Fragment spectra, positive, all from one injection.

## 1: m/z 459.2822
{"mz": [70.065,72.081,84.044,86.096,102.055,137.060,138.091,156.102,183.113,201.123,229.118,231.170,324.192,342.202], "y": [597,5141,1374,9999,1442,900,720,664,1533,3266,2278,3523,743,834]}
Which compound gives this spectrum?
Likely formula C21H38N4O7 ([M+H]+, ion C21H39N4O7+). Class: Polypeptides. RT = 4.0 min.
Candidates for C21H38N4O7 [M+H]+, with the chance of each: CC(C)CC(NC(=O)C(NC(=O)C(N)CCC(=O)O)C(C)C)C(=O)NC(C(=O)O)C(C)C (in silico), p=0.16; not listed, p=0.84
Peak formulas, by exact mass: 70.065: C4H8N+; 72.081: C4H10N+; 84.044: C4H6NO+; 86.096: C5H12N+; 102.055: C4H8NO2+; 137.060: C8H9O2+; 138.091: C8H12NO+; 156.102: C8H14NO2+; 183.113: C9H15N2O2+; 201.123: C9H17N2O3+; 229.118: C10H17N2O4+; 231.170: C11H23N2O3+; 324.192: C16H26N3O4+ loss of C5H13NO3; 342.202: C16H28N3O5+ loss of C5H11NO2

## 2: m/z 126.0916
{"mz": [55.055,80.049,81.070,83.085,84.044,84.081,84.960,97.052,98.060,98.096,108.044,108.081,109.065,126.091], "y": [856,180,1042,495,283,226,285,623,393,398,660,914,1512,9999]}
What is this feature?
Composition C7H12NO+; not identified further. RT = 4.0 min.
Peak formulas, by exact mass: 55.055: C4H7+ loss of C3H5NO; 80.049: C5H6N+ loss of C2H6O; 81.070: C6H9+ loss of CH3NO; 83.085: C6H11+ loss of HNCO; 84.044: C4H6NO+ loss of C3H6; 84.081: C5H10N+ loss of C2H2O; 98.060: C5H8NO+ loss of C2H4; 98.096: C6H12N+ loss of CO; 108.081: C7H10N+ loss of H2O; 109.065: C7H9O+ loss of NH3; 126.091: C7H12NO+ precursor

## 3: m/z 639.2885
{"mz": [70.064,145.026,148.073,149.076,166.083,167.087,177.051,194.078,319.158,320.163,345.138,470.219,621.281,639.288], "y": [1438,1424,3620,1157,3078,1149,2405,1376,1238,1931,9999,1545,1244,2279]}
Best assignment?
Best formula C27H39FN8O9 as [M+H]+; not identified further. RT = 4.7 min.
Peak formulas, by exact mass: 621.281: C27H38FN8O8+ loss of H2O; 639.288: C27H40FN8O9+ precursor

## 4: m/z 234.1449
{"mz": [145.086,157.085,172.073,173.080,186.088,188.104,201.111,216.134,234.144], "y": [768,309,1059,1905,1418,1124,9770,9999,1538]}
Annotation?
Formula C9H19N3O4 ([M+H]+), rings plus double bonds: 2. No structure assigned. RT = 4.7 min.
Peak formulas, by exact mass: 145.086: C7H13O3+ loss of C2H7N3O; 173.080: C8H13O4+ loss of CH7N3; 186.088: C7H12N3O3+ loss of C2H8O; 188.104: C7H14N3O3+ loss of C2H6O; 216.134: C9H18N3O3+ loss of H2O; 234.144: C9H20N3O4+ precursor

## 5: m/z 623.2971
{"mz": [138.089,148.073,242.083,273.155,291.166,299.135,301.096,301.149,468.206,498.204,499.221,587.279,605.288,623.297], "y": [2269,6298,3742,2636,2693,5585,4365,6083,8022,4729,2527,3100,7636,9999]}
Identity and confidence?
Ion C32H40FN6O6+; neutral C32H39FN6O6, RDBE 16; structure open. RT = 5.7 min.
Peak formulas, by exact mass: 138.089: C6H10N4+•; 273.155: C11H21N4O4+; 291.166: C11H23N4O5+; 301.096: C19H13N2O2+; 301.149: C12H21N4O5+; 498.204: C26H29FN3O6+ loss of C6H11N3; 587.279: C32H36FN6O4+ loss of 2 H2O; 605.288: C32H38FN6O5+ loss of H2O; 623.297: C32H40FN6O6+ precursor

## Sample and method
Source: Mus musculus
Mass spectrometer: Q Exactive
Study: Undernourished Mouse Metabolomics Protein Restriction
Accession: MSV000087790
